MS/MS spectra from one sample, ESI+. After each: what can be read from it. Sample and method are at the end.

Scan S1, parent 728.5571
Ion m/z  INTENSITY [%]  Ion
294.316  1  C20H40N+
307.300  1  C21H39O+
311.262  2  C22H33N+•
337.274  16  C21H37O3+
339.290  12  C21H39O3+
364.261  4  C18H39NO4P+
365.305  10  C23H41O3+
390.276  7  C20H41NO4P+
392.294  10
418.312  1
441.325  1
460.284  2  C23H43NO6P+
565.514  2
580.544  1  C40H70NO+
587.541  13  C39H71O3+
710.528  1
710.554  1
728.560  100  precursor
What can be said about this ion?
C41H79NO7P+; most likely C41H78NO7P as [M+H]+. No structure assigned. Confidence 0.97. tR 7.3 min.

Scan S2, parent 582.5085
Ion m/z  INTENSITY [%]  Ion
309.244  20  C19H33O3+
311.258  4
313.275  100  C19H37O3+
547.472  52  C35H63O4+
565.482  3
582.509  38  precursor
What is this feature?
Lipid: DG 16:0_16:2 (C35H64O5, [M+NH4]+). tR 7.3 min.

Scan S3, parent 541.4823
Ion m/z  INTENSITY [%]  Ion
285.242  44  C17H33O3+
313.273  51  C19H37O3+
523.471  100  C33H63O4+
523.528  7
541.475  9
Which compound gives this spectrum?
C33H65O5+; most likely C33H64O5 as [M+H]+. No structure assigned. Likely class: Glycerolipids. Confidence 1.00. tR 7.4 min.

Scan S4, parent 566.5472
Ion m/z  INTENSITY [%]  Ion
252.268  5  C17H34N+
264.268  54  C18H34N+
282.281  7
530.531  6  C36H68NO+
548.539  100  C36H70NO2+
566.549  34  precursor
What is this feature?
Cer 18:1;O2/18:0, C36H71NO3, [M+H]+; ceramide by its class-specific fragments. tR 7.4 min.

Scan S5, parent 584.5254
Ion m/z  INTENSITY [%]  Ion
285.242  70  C17H33O3+
311.258  37  C19H35O3+
313.274  41  C19H37O3+
339.289  73  C21H39O3+
549.486  100  C35H65O4+
567.498  13  C35H67O5+
584.523  17  precursor
Which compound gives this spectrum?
diacylglycerol; DG 32:1; C35H66O5; [M+NH4]+. tR 7.4 min.

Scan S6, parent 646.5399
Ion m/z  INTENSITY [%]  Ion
264.268  2  C18H34N+
269.224  3
273.221  3  C19H29O+
275.239  2
299.254  8
311.257  17  C19H35O3+
323.258  10  C20H35O3+
325.271  18
337.275  16  C21H37O3+
339.289  8  C21H39O3+
347.265  2
349.276  4
361.273  6  C23H37O3+
363.286  4
377.298  3
611.506  18  C40H67O4+
629.514  33  C40H69O5+
646.541  100  precursor
What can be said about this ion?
DG 37:5, C40H68O5, [M+NH4]+; diacylglycerol by its class-specific fragments. tR 7.4 min.

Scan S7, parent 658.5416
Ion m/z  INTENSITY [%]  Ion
293.226  8  C22H29+
311.238  15  C22H31O+
313.273  100  C19H37O3+
385.274  23  C25H37O3+
623.503  13  C41H67O4+
641.513  22  C41H69O5+
658.539  41  precursor
Best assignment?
Lipid: DG 16:0_22:6 (C41H68O5, [M+NH4]+). Double-bond positions are not determined. tR 7.4 min.

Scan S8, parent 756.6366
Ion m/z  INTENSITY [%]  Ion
184.074  4
236.236  18  C16H30N+
264.268  6  C18H34N+
364.296  4
558.561  13  C38H72NO+
576.575  42  C38H74NO2+
594.576  6
615.533  12
615.565  4
631.565  4
738.623  100  C44H84NO7+
Which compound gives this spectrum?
C44H86NO8+; most likely C44H85NO8 as [M+H]+. No structure assigned. Likely class: Sphingolipids. Confidence 0.98. tR 7.4 min.

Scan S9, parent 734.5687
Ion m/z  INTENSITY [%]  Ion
184.073  13  C5H15NO4P+
593.551  68  C38H73O4+
734.570  100  precursor
What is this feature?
Composition C40H81NO8P+; not identified further. Confidence 0.98. tR 7.4 min.

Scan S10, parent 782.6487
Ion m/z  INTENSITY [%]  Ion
184.071  8
236.237  14  C16H30N+
262.252  8  C18H32N+
264.267  3
584.574  12  C40H74NO+
599.500  8
602.585  50  C40H76NO2+
619.568  4
620.597  7  C40H78NO3+
631.564  5  C41H75O4+
641.551  26
723.490  11
739.516  3
764.639  100  C46H86NO7+
Which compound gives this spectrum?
C46H88NO8+; most likely C46H87NO8 as [M+H]+. No structure assigned. Likely class: Sphingolipids. Confidence 0.95. tR 7.5 min.

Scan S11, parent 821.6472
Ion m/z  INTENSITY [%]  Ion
636.565  1
638.582  9
679.574  1
680.569  10
681.564  2  C38H79N2NaO4P+
681.590  2
762.572  20  C43H82NNaO6P+
763.591  1
763.620  1
819.031  1
821.647  100  precursor
What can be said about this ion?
C46H91N2NaO6P+; most likely C46H91N2O6P as [M+Na]+. No structure assigned. Likely class: Sphingolipids. Confidence 0.94. tR 7.5 min.

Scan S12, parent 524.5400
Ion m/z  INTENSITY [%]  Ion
256.264  7  C16H34NO+
268.300  37  C18H38N+
286.310  5  C18H40NO+
506.528  32  C34H68NO+
524.541  100  precursor
What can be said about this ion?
C34H70NO2+; most likely C34H69NO2 as [M+H]+. No structure assigned. Confidence 0.99. tR 7.5 min.
Chance of each structure for C34H69NO2 [M+H]+: N-[(2S,3R)-3-hydroxyoctadecan-2-yl]hexadecanamide, CCCCCCCCCCCCCCCC(=O)NC(C)C(O)CCCCCCCCCCCCCCC 0.30; other 0.70

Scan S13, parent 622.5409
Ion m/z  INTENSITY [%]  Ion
285.246  4
299.259  20  C18H35O3+
311.258  13  C19H35O3+
323.259  16  C20H35O3+
325.274  34  C20H37O3+
327.290  3
337.275  21  C21H37O3+
339.291  40  C21H39O3+
351.289  14  C22H39O3+
363.291  5  C23H39O3+
365.306  3
587.505  100  C38H67O4+
605.515  24  C38H69O5+
622.540  77  precursor
Best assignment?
DG 35:3, C38H68O5, [M+NH4]+; diacylglycerol by its class-specific fragments. tR 7.5 min.

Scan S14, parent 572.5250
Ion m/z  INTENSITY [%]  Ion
285.242  13  C17H33O3+
299.258  42  C18H35O3+
313.274  44  C19H37O3+
327.288  16  C20H39O3+
537.487  100  C34H65O4+
555.501  8  C34H67O5+
572.526  27  precursor
What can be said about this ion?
Lipid: DG 31:0 (C34H66O5, [M+NH4]+). tR 7.5 min.

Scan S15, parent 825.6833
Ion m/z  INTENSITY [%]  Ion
184.073  26  C5H15NO4P+
642.603  1
682.588  2  C41H81NO4P+
683.587  2
684.589  11
766.597  2
807.674  1  C48H92N2O5P+
825.678  100  precursor
Which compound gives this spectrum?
Composition C48H94N2O6P+; not identified further. Likely class: Sphingolipids. Confidence 0.95. tR 7.5 min.

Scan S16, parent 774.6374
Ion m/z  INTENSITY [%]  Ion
184.073  19  C5H15NO4P+
631.570  1  C41H75O4+
632.569  2
633.573  12
774.633  100  precursor
Identity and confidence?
[M+H]+ of PC O-36:1, C44H88NO7P (rule-based lipid annotation). tR 7.6 min.

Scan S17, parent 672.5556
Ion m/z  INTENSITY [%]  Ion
227.176  2
293.226  5  C22H29+
311.240  6
325.280  3
327.289  70  C20H39O3+
385.275  13  C25H37O3+
637.507  4
637.526  7
655.531  18  C42H71O5+
672.556  100  precursor
What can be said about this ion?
Ion formula probably C42H74NO5+. tR 7.6 min.

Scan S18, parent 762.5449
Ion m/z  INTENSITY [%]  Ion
184.073  91  C5H15NO4P+
185.076  9
186.075  5
577.502  7
577.522  24  C37H69O4+
619.549  4
619.583  6
620.569  15
621.570  100
663.477  5  C39H68O6P+
Which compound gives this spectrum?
Level 3: PC O-36:7 | C44H76NO7P | [M+H]+. tR 7.6 min.

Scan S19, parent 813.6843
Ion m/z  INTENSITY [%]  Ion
86.097  1
125.000  4  C2H6O4P+
184.073  39  C5H15NO4P+
184.857  3
184.962  2
185.066  2
185.168  2
795.673  14  C47H92N2O5P+
811.090  7
813.682  100  precursor
What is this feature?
Level 3: SM 42:2;O2 | C47H93N2O6P | [M+H]+. tR 7.6 min.

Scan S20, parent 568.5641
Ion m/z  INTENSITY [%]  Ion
256.266  4
266.284  4  C18H36N+
284.295  11  C18H38NO+
312.327  4
532.548  4  C36H70NO+
550.555  91  C36H72NO2+
568.567  100  precursor
What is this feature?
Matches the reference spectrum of Cer 36:0;O2: C36H73NO3, ion [M+H]+. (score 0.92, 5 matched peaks). tR 7.6 min.

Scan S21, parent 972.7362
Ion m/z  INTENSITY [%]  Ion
264.269  13  C18H34N+
612.609  12  C42H78NO+
630.619  88  C42H80NO2+
648.627  16
792.675  4  C48H90NO7+
954.725  98  C54H100NO12+
972.736  100  precursor
What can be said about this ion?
Hex2Cer 18:1;O2/24:1, C54H101NO13, [M+H]+ (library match). tR 7.7 min.

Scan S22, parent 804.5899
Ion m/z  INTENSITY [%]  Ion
184.074  27  C5H15NO4P+
322.345  3
335.330  4  C23H43O+
385.274  100
420.324  55
508.282  7  C27H43NO6P+
607.558  4
619.565  3
663.571  30  C45H75O3+
786.580  3
Annotation?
Composition C47H83NO7P+; not identified further. Likely class: Glycerophospholipids. Confidence 0.95. tR 7.7 min.

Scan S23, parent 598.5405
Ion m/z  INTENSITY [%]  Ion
299.258  32  C18H35O3+
311.258  10  C19H35O3+
313.274  21  C19H37O3+
325.274  16  C20H37O3+
327.289  17  C20H39O3+
339.290  32  C21H39O3+
563.503  100  C36H67O4+
581.515  9  C36H69O5+
598.541  28  precursor
What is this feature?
Lipid: DG 33:1 (C36H68O5, [M+NH4]+). tR 7.7 min.

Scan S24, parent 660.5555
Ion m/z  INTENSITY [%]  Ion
269.226  3  C20H29+
271.243  3
285.221  4  C20H29O+
287.238  6  C20H31O+
295.243  5  C22H31+
311.257  7  C19H35O3+
313.273  73  C19H37O3+
337.273  23  C21H37O3+
339.289  31  C21H39O3+
341.305  23  C21H41O3+
359.257  5  C23H35O3+
361.273  7  C23H37O3+
363.289  8  C23H39O3+
387.290  13  C25H39O3+
391.320  5  C25H43O3+
625.519  47  C41H69O4+
643.529  53  C41H71O5+
660.556  100  precursor
What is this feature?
[M+NH4]+ of DG 38:5, C41H70O5 (rule-based lipid annotation). Sum composition; the individual chains are not resolved. tR 7.7 min.

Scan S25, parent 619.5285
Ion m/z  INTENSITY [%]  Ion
313.274  3  C19H37O3+
337.274  5  C21H37O3+
339.288  24  C21H39O3+
363.289  3  C23H39O3+
365.304  4  C23H41O3+
527.480  6  C36H63O2+
545.494  4  C36H65O3+
601.516  80  C39H69O4+
619.528  100  precursor
What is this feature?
Composition C39H71O5+; not identified further. Likely class: Glycerolipids. Confidence 1.00. tR 7.8 min.

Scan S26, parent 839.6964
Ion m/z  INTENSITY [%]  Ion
184.074  11  C5H15NO4P+
655.618  1
656.620  4
779.607  2
780.614  11
839.691  100  precursor
What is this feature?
Level 3: SM 44:3;O2 | C49H95N2O6P | [M+H]+. tR 7.8 min.

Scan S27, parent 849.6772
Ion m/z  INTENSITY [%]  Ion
666.614  12
708.602  1
790.608  22  C45H86NNaO6P+
791.693  3
849.680  100  precursor
Annotation?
[M+Na]+ of SM 43:2;O2, C48H95N2O6P. Confidence 0.94. tR 7.8 min.

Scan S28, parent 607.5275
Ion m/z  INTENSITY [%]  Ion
149.144  3
299.254  3
313.278  3
325.273  24  C20H37O3+
327.287  5  C20H39O3+
327.305  3
339.291  59  C21H39O3+
351.290  3
353.302  9
495.268  17
551.331  9
571.568  4
589.520  100  C38H69O4+
589.596  5
What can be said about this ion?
C38H71O5+; most likely C38H70O5 as [M+H]+. No structure assigned. Likely class: Glycerolipids. Confidence 0.97. tR 7.9 min.

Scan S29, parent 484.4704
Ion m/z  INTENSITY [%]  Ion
121.102  3
135.116  3
247.240  12  C18H31+
265.253  33  C18H33O+
309.279  76
327.290  36  C20H39O3+
467.445  100  C30H59O3+
Annotation?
Ion formula probably C30H62NO3+. Another ion of the same compound would help confirm this. Confidence 0.54. tR 7.9 min.

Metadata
Species: Homo sapiens
Study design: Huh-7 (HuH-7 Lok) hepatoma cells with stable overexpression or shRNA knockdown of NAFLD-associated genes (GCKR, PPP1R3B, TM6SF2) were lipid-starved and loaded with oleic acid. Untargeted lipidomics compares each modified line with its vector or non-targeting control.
Sample metadata: strain: HuH-7 Lok; medium: delipidated serum DMEM; treatment: oleic acid 200 uM; method: positive mode QTOF lipidomics; time: 24 h; material: cultured hepatoma cells; genotype: GCKR wild-type overexpression
Data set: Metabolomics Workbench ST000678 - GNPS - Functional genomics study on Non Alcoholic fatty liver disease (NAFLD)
Tags: Metabolomics Workbench, ST000678, MS analysis
